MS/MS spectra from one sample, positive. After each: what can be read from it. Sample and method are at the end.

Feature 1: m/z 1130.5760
[85.0291 0.130] <C4H5O2+>
[87.0083 0.063] <C3H3O3+>
[97.0288 0.190] <C5H5O2+>
[105.0186 0.347] <C3H5O4+>
[127.0390 0.433] <C6H7O3+>
[145.0498 0.231] <C6H9O4+>
[149.1328 0.059] <C11H17+>
[159.0285 0.063] <C6H7O5+>
[187.1484 0.115] <C14H19+>
[189.1635 0.095] <C14H21+>
[191.1802 0.166] <C14H23+>
[201.1639 0.063] <C15H21+>
[203.1794 0.101] <C15H23+>
[213.1643 0.123] <C16H21+>
[217.1962 0.061] <C16H25+>
[231.0499 0.331] <C9H11O7+>
[231.1746 0.183] <C16H23O+>
[249.0613 0.188] <C9H13O8+>
[391.3357 1.000] <C29H43+>
[403.3357 0.229] <C30H43+>
[421.3459 0.569] <C30H45O+>
[439.3568 0.313] <C30H47O2+>
ID: C55H88NO23+; most likely C55H84O23 as [M+NH4]+. No structure assigned. (p = 0.91). Eluted at 7.3 min.

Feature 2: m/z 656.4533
[60.0455 0.019]
[74.0607 0.033] <C3H8NO+>
[93.0363 0.023]
[122.1638 0.023]
[175.9694 0.025]
[191.1069 0.110] <C12H15O2+>
[246.0748 0.026] <C10H14O7+•>
[323.1284 0.041] <C20H19O4+>
[335.0232 0.030]
[339.1216 0.031] <C20H19O5+>
[345.7577 0.026]
[382.1997 0.031]
[400.2117 0.158] <C23H30NO5+>
[638.4449 0.147] <C39H60NO6+>
[656.4523 1.000] <precursor>
ID: C39H62NO7+ fits the precursor and fragments; [M+H]+ of C39H61NO7. Structure not assigned. Eluted at 7.5 min.

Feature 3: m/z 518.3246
[60.0816 0.019]
[86.0970 0.077] <C5H12N+>
[104.1074 0.796] <C5H14NO+>
[125.0002 0.016]
[184.0734 1.000]
[258.1098 0.017]
[335.2573 0.019]
[500.3137 0.097] <C24H48NNaO6P+>
[518.3239 0.257] <precursor>
ID: The ion is C24H50NNaO7P+. Likely class: Glycerophospholipids. Another ion of the same compound would help confirm this. (p = 0.93). Eluted at 7.6 min.

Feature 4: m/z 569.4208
[67.0549 0.183] <C5H7+>
[69.0706 0.088] <C5H9+>
[79.0549 0.186] <C6H7+>
[81.0705 0.285] <C6H9+>
[91.0548 0.143] <C7H7+>
[93.0704 0.354] <C7H9+>
[95.0860 0.274] <C7H11+>
[105.0704 0.104] <C8H9+>
[107.0859 0.248] <C8H11+>
[109.1016 0.184] <C8H13+>
[117.0704 0.117] <C9H9+>
[119.0857 0.205] <C9H11+>
[121.1015 0.342] <C9H13+>
[131.0856 0.140] <C10H11+>
[133.1015 0.153] <C10H13+>
[135.1167 0.149] <C10H15+>
[147.1165 0.096] <C11H15+>
[159.1168 0.080] <C12H15+>
[199.1486 0.088] <C15H19+>
[291.1957 0.080] <C18H27O3+>
[477.3696 0.078]
[569.4202 1.000] <precursor>
ID: The ion is C36H57O5+. (p = 0.94). Eluted at 7.7 min.

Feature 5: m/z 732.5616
[60.0452 0.347]
[81.0703 0.025]
[83.0862 0.025]
[95.0859 0.039]
[119.0859 0.029]
[121.1015 0.028]
[184.0734 0.303]
[245.2260 0.057]
[262.2527 0.291] <C18H32N+>
[263.2361 0.078] <C18H31O+>
[272.2581 0.086] <C16H34NO2+>
[280.2635 0.338] <C18H34NO+>
[298.2741 0.148] <C18H36NO2+>
[314.2693 0.042] <C18H36NO3+>
[316.2844 0.026] <C18H38NO3+>
[516.4767 0.046]
[534.4876 0.206] <C34H64NO3+>
[552.4987 1.000]
[570.5089 0.267]
[572.2245 0.041]
[573.2234 0.044]
[645.2889 0.035]
ID: Level 3: related to HexCer 34:0;O4, with -H2 (-2.0157 Da). Ion C40H78NO10+, neutral C40H77NO10. Treat the relationship as a lead only. Eluted at 7.7 min.

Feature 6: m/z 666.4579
[67.0550 0.805] <C5H7+>
[69.0706 0.375] <C5H9+>
[79.0549 0.731] <C6H7+>
[81.0705 1.000] <C6H9+>
[91.0548 0.737] <C7H7+>
[93.0704 0.970] <C7H9+>
[95.0861 0.711] <C7H11+>
[105.0703 0.767] <C8H9+>
[107.0860 0.568] <C8H11+>
[109.1016 0.419] <C8H13+>
[117.0703 0.359] <C9H9+>
[119.0859 0.754] <C9H11+>
[121.1016 0.695] <C9H13+>
[131.0856 0.566] <C10H11+>
[133.1015 0.892] <C10H13+>
[135.1169 0.355] <C10H15+>
[145.1012 0.542] <C11H13+>
[147.1166 0.534] <C11H15+>
[157.1009 0.310] <C12H13+>
[159.1169 0.491] <C12H15+>
[171.1165 0.370] <C13H15+>
[213.1642 0.376] <C16H21+>
ID: C37H64NO9+; most likely C37H60O9 as [M+NH4]+. No structure assigned. (p = 0.77). Eluted at 7.8 min.

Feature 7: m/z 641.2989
[253.1335 0.022]
[386.1871 0.011]
[412.1656 0.111] <C25H22N3O3+>
[444.1917 0.074] <C26H26N3O4+>
[493.2234 0.010]
[537.2147 0.010]
[549.2500 0.024]
[551.2276 0.035]
[552.2484 0.031]
[566.2537 0.064] <C35H36NO6+>
[567.2623 0.046] <C33H35N4O5+>
[577.2446 0.114] <C34H33N4O5+>
[579.2219 0.019]
[581.2760 0.375] <C34H37N4O5+>
[594.2458 0.032]
[599.2534 0.013]
[608.2857 0.024]
[609.2709 1.000] <C35H37N4O6+>
[611.2559 0.011]
[623.2498 0.013]
[626.2710 0.012]
[641.2988 0.360] <precursor>
ID: C36H41N4O7+; most likely C36H40N4O7 as [M+H]+. No structure assigned. Likely class: Tetrapyrroles and derivatives. (p = 0.98). Eluted at 8.0 min.
Chance of each structure for C36H40N4O7 [M+H]+: CCC1=C(C)C2=CC3=NC(=C(C)C3=CO)C=C3NC(=C(CC(=O)OC)C4=NC(=CC1=N2)C(C)=C4C(=O)OC)C(CCC(=O)OC)C3C: 0.12; C=CC1=C(C)C(=CC2=NC(=C3c4[nH]c(Cc5[nH]c(C=O)c(C)c5CC)c(C)c4C(=O)C3C(=O)OC)C(CCC(=O)OC)C2C)NC1=O: 0.08; other: 0.80

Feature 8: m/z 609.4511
[67.0550 0.162]
[79.0548 0.136] <C6H7+>
[81.0705 0.266] <C6H9+>
[93.0704 0.261] <C7H9+>
[95.0860 0.248] <C7H11+>
[105.0702 0.136] <C8H9+>
[107.0859 0.186] <C8H11+>
[109.1015 0.127] <C8H13+>
[119.0858 0.168] <C9H11+>
[121.1014 0.201] <C9H13+>
[131.0856 0.132] <C10H11+>
[133.1014 0.189] <C10H13+>
[135.1170 0.143] <C10H15+>
[145.1013 0.277] <C11H13+>
[147.1169 0.146] <C11H15+>
[159.1168 0.194] <C12H15+>
[173.1325 0.134] <C13H17+>
[239.1795 0.121]
[257.1900 0.359]
[275.2008 0.500] <C18H27O2+>
[335.2585 0.179]
[609.4515 1.000] <precursor>
ID: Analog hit: DG 36:6 | [M+H-H2O]+ | delta +13.9793 | +O -H2. Ion formula C39H61O5+. Treat the relationship as a lead only. Eluted at 8.2 min.

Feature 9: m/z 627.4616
[67.0550 0.196] <C5H7+>
[81.0705 0.385] <C6H9+>
[93.0704 0.244] <C7H9+>
[95.0861 0.333] <C7H11+>
[105.0703 0.201] <C8H9+>
[107.0860 0.233] <C8H11+>
[109.1016 0.240] <C8H13+>
[119.0857 0.205] <C9H11+>
[121.1014 0.312] <C9H13+>
[133.1012 0.251] <C10H13+>
[135.1172 0.182] <C10H15+>
[145.1011 0.170] <C11H13+>
[147.1170 0.213] <C11H15+>
[159.1172 0.203] <C12H15+>
[219.1743 0.243] <C15H23O+>
[257.1903 0.151] <C18H25O+>
[275.2008 0.983] <C18H27O2+>
[335.2581 1.000] <C21H35O3+>
[349.2368 0.344] <C21H33O4+>
[555.4037 0.187] <C35H55O5+>
[609.4514 0.550] <C39H61O5+>
[627.4615 0.544] <precursor>
ID: Ion formula probably C39H63O6+. (p = 0.76). Eluted at 8.2 min.

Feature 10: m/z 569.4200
[67.0550 0.182] <C5H7+>
[69.0705 0.070] <C5H9+>
[79.0549 0.170] <C6H7+>
[81.0705 0.284] <C6H9+>
[91.0548 0.165] <C7H7+>
[93.0704 0.284] <C7H9+>
[95.0860 0.273] <C7H11+>
[105.0703 0.106] <C8H9+>
[107.0859 0.237] <C8H11+>
[109.1015 0.130] <C8H13+>
[117.0701 0.108] <C9H9+>
[119.0858 0.153] <C9H11+>
[121.1015 0.312] <C9H13+>
[131.0857 0.141] <C10H11+>
[133.1013 0.135] <C10H13+>
[135.1170 0.145] <C10H15+>
[147.1169 0.096] <C11H15+>
[199.1484 0.085] <C15H19+>
[217.1592 0.074] <C15H21O+>
[235.1692 0.074] <C15H23O2+>
[261.2213 0.070] <C18H29O+>
[569.4205 1.000] <precursor>
ID: The ion is C36H57O5+. (p = 0.94). Eluted at 8.2 min.

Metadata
Organism: Coreopsis lanceolata
Acquired on: Orbitrap Fusion
Sample: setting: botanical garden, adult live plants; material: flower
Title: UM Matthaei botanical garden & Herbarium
Tags: Plant peptides
Accession: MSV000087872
